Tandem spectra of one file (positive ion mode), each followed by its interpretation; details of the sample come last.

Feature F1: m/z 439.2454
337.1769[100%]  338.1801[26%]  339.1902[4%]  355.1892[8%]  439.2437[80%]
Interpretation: Ion C25H36NaO5+, likely [M+Na]+ of C25H36O5; structure open. Eluted at 7.5 min.
Peaks: 355.1892 C22H27O4+ (C3H9NaO lost) | 439.2437 precursor

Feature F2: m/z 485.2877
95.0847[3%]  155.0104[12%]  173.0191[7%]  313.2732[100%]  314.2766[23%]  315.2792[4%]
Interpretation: C22H45O9P, seen as [M+H]+: LPG 16:0. Branching and the place of the chain on the backbone are not determined. Eluted at 7.1 min.
Peaks: 155.0104 C3H8O5P+ | 173.0191 C3H10O6P+ | 313.2732 C19H37O3+

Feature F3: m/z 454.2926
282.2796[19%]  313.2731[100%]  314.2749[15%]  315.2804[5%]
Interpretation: Ion formula C21H45NO7P+; adduct and structure open. Likely class: Glycerophospholipids. Eluted at 6.9 min.
Peaks: 313.2731 C19H37O3+

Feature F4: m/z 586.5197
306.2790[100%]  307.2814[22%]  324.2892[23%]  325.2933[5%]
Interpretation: Ion C38H68NO3+, likely [M+H]+ of C38H67NO3; structure open. Likely class: Fatty Acyls. Eluted at 11.4 min.
Chance of each structure for C38H67NO3 [M+H]+: CCCCCC=CCC=CCCCCCCCC(=O)NCCOC(=O)CCCCCCCC=CCC=CCCCCC (in silico): 18% | CCCCCC=CCC=CCCCCCCCC(=O)N(CCO)C(=O)CCCCCCCC=CCC=CCCCCC: 4% | other: 78%
Peaks: 306.2790 C20H36NO+ | 324.2892 C20H38NO2+

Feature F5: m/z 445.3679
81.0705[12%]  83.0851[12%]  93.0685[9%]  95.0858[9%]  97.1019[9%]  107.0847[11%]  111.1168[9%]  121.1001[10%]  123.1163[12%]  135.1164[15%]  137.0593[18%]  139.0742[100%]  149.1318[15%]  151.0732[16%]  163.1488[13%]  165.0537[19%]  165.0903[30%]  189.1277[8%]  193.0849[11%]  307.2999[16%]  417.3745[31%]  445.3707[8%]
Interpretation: Ion formula C29H49O3+; adduct and structure open. Eluted at 10.7 min.
Chance of each structure for C29H48O3 [M+H]+: Cc1c(C)c2c(c(C=O)c1O)CCC(C)(CCCC(C)CCCC(C)CCCC(C)C)O2: 8% | CC(=CCC1=C(C)C(=O)C2(C)OC2(C)C1=O)CCCC(C)CCCC(C)CCCC(C)C: 4% | other: 88%
Peaks: 83.0851 C6H11+ | 93.0685 C7H9+ | 95.0858 C7H11+ | 107.0847 C8H11+ | 111.1168 C8H15+ | 121.1001 C9H13+ | 123.1163 C9H15+ | 135.1164 C10H15+ | 137.0593 C8H9O2+ | 139.0742 C8H11O2+ | 149.1318 C11H17+ | 165.0537 C9H9O3+ | 165.0903 C10H13O2+ | 193.0849 C11H13O3+

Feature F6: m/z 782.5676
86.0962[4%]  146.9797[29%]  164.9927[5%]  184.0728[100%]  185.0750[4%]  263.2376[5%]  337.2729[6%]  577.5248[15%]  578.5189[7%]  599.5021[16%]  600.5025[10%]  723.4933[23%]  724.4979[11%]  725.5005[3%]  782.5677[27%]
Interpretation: Ion formula C42H82NNaO8P+; adduct and structure open. Likely class: Glycerophospholipids. Eluted at 10.3 min.
Peaks: 86.0962 C5H12N+ | 337.2729 C21H37O3+ | 599.5021 C39H67O4+ | 782.5677 precursor

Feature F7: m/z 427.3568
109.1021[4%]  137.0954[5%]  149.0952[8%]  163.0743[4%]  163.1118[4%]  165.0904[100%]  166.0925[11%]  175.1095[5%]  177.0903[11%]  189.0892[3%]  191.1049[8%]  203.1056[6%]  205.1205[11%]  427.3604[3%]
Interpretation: Ion formula C29H47O2+; adduct and structure open. Eluted at 10.2 min.
Chance of each structure for C29H46O2 [M+H]+: CC(C)=CCCC(C)=CCCC(C)CCCC1(C)CCc2c(C)c(O)c(C)c(C)c2O1: 48% | other: 52%
Peaks: 137.0954 C9H13O+ | 149.0952 C10H13O+ | 163.0743 C10H11O2+ | 163.1118 C11H15O+ | 165.0904 C10H13O2+ | 177.0903 C11H13O2+ | 191.1049 C12H15O2+ | 203.1056 C13H15O2+ | 205.1205 C13H17O2+

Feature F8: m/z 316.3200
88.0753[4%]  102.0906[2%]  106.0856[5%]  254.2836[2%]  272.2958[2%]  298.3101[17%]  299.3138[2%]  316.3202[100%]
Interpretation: Ion formula C19H42NO2+; adduct and structure open. Eluted at 6.8 min.
Peaks: 254.2836 C17H36N+ (C2H6O2 lost) | 298.3101 C19H40NO+ (H2O lost) | 316.3202 precursor

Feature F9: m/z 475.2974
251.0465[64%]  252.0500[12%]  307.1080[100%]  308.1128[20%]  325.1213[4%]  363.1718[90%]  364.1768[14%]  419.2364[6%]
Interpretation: Ion C28H44O4P+, likely [M+H]+ of C28H43O4P; structure open. Likely class: Organic phosphoric acids and derivatives. Eluted at 8.2 min.
Chance of each structure for C28H43O4P [M+H]+: bis(2,4-ditert-butylphenyl) hydrogen phosphate, CC(C)(C)c1ccc(OP(=O)(O)Oc2ccc(C(C)(C)C)cc2C(C)(C)C)c(C(C)(C)C)c1: 30% | bis(2,6-ditert-butylphenyl) hydrogen phosphate, CC(C)(C)c1cccc(C(C)(C)C)c1OP(=O)(O)Oc1c(C(C)(C)C)cccc1C(C)(C)C: 7% | CC(C)(C)CC(C)(C)c1ccc(OP(=O)(O)Oc2ccc(C(C)(C)CC(C)(C)C)cc2)cc1: 4% | bis(3,5-ditert-butylphenyl) hydrogen phosphate, CC(C)(C)c1cc(OP(=O)(O)Oc2cc(C(C)(C)C)cc(C(C)(C)C)c2)cc(C(C)(C)C)c1: 3% | other: 56%
Peaks: 251.0465 C12H12O4P+ | 307.1080 C16H20O4P+ | 363.1718 C20H28O4P+

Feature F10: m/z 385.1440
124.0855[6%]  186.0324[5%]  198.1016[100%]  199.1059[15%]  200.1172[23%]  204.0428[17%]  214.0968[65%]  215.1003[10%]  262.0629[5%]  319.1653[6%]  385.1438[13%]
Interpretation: Ion C18H21N6O2S+, likely [M+H]+ of C18H20N6O2S; structure open. Likely class: Benzene and substituted derivatives. Eluted at 4.9 min.
Chance of each structure for C18H20N6O2S [M+H]+: Cc1cc(C)nc(Nc2ccc(S(=O)(=O)Nc3nc(C)cc(C)n3)cc2)n1 (in silico): 23% | other: 77%
Peaks: 124.0855 C6H10N3+ | 200.1172 C12H14N3+ | 214.0968 C12H12N3O+ | 262.0629 C12H12N3O2S+ | 319.1653 C18H19N6+ (H2O2S lost) | 385.1438 precursor

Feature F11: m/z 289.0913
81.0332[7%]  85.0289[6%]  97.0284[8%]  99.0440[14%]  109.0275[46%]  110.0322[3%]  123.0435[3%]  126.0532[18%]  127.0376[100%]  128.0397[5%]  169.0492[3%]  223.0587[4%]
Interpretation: Ion formula C12H17O8+; adduct and structure open. Eluted at 0.3 min.
Peaks: 81.0332 C5H5O+ | 85.0289 C4H5O2+ | 97.0284 C5H5O2+ | 99.0440 C5H7O2+ | 109.0275 C6H5O2+ | 127.0376 C6H7O3+

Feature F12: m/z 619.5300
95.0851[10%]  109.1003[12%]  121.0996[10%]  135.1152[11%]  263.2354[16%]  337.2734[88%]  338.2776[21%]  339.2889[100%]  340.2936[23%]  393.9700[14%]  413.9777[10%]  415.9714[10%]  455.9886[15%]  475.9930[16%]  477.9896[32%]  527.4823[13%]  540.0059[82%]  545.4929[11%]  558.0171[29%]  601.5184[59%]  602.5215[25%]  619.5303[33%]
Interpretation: Ion C39H71O5+, likely [M+H]+ of C39H70O5; structure open. Likely class: Glycerolipids. Eluted at 10.6 min.
Peaks: 95.0851 C7H11+ | 109.1003 C8H13+ | 121.0996 C9H13+ | 135.1152 C10H15+ | 263.2354 C18H31O+ | 337.2734 C21H37O3+ | 339.2889 C21H39O3+ | 601.5184 C39H69O4+ (H2O lost) | 619.5303 precursor

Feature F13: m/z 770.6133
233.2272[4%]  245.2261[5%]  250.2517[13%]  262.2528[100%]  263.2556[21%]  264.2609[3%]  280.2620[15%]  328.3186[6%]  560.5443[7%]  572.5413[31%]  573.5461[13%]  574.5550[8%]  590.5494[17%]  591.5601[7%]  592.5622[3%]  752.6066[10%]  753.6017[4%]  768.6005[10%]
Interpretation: Lipid HexCer 38:2;O3 (C44H83NO9, [M+H]+); chains and positions are not fixed. Eluted at 11.1 min.
Peaks: 245.2261 C18H29+ | 250.2517 C17H32N+ | 262.2528 C18H32N+ | 280.2620 C18H34NO+ | 328.3186 C20H42NO2+ | 574.5550 C38H72NO2+ | 590.5494 C38H72NO3+

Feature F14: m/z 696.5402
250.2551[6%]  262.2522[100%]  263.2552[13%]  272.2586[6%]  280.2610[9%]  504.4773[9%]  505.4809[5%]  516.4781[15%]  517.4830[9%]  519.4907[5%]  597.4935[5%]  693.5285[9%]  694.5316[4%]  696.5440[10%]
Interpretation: Ion C40H74NO8+, likely [M+H]+ of C40H73NO8; structure open. Likely class: Sphingolipids. Eluted at 10.0 min.
Peaks: 262.2522 C18H32N+ | 280.2610 C18H34NO+ | 519.4907 C38H63+ | 696.5440 precursor

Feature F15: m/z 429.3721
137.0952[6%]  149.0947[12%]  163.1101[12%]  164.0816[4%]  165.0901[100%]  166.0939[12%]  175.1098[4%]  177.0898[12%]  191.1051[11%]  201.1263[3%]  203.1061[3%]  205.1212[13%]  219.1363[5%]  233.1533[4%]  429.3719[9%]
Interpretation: Ion formula C29H49O2+; adduct and structure open. Likely class: Prenol lipids. Eluted at 10.7 min.
Chance of each structure for C29H48O2 [M+H]+: Cc1c(C)c2c(c(C)c1O)CCC(C)(C=CCC(C)CCCC(C)CCCC(C)C)O2: 26% | other: 74%
Peaks: 137.0952 C9H13O+ | 149.0947 C10H13O+ | 163.1101 C11H15O+ | 165.0901 C10H13O2+ | 177.0898 C11H13O2+ | 191.1051 C12H15O2+ | 205.1212 C13H17O2+ | 219.1363 C14H19O2+ | 429.3719 precursor

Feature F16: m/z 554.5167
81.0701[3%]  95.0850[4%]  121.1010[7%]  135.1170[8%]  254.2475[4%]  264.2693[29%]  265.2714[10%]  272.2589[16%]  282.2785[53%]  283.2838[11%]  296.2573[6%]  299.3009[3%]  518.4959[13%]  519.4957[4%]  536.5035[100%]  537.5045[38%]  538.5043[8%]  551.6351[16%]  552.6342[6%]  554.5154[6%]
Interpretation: Ion C34H68NO4+, likely [M+H]+ of C34H67NO4; structure open. Eluted at 10.1 min.
Peaks: 95.0850 C7H11+ | 121.1010 C9H13+ | 135.1170 C10H15+ | 254.2475 C16H32NO+ | 282.2785 C18H36NO+ | 296.2573 C18H34NO2+ | 536.5035 C34H66NO3+ (H2O lost) | 554.5154 precursor

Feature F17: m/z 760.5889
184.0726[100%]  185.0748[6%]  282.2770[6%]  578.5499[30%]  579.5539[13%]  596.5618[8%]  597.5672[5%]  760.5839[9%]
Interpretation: PC 34:1, C42H82NO8P, [M+H]+; phosphatidylcholine by its class-specific fragments. Eluted at 10.9 min.
Peaks: 184.0726 C5H15NO4P+ | 282.2770 C18H36NO+ | 578.5499 C37H72NO3+ | 760.5839 precursor

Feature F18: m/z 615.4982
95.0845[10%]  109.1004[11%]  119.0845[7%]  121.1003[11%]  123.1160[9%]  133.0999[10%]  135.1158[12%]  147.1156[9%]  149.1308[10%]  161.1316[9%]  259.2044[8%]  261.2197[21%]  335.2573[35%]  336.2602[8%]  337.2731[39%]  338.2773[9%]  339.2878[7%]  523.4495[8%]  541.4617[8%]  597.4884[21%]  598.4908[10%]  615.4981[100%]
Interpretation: Best ion formula, uncertain: C39H67O5+. Eluted at 9.9 min.
Peaks: 95.0845 C7H11+ | 109.1004 C8H13+ | 119.0845 C9H11+ | 121.1003 C9H13+ | 123.1160 C9H15+ | 133.0999 C10H13+ | 135.1158 C10H15+ | 147.1156 C11H15+ | 149.1308 C11H17+ | 161.1316 C12H17+ | 259.2044 C18H27O+ | 261.2197 C18H29O+ | 335.2573 C21H35O3+ | 337.2731 C21H37O3+ | 339.2878 C21H39O3+ | 523.4495 C36H59O2+ (C3H8O3 lost) | 615.4981 precursor

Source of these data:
Source given for the study: food metagenome
Mass spectrometer: maXis
Extract: ethanol-water (19:1)
Material: donut wine
Method: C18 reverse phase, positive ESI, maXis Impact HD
Food source: plant
Data set: GFOP - Food - Italy - Italy plate2
Accession: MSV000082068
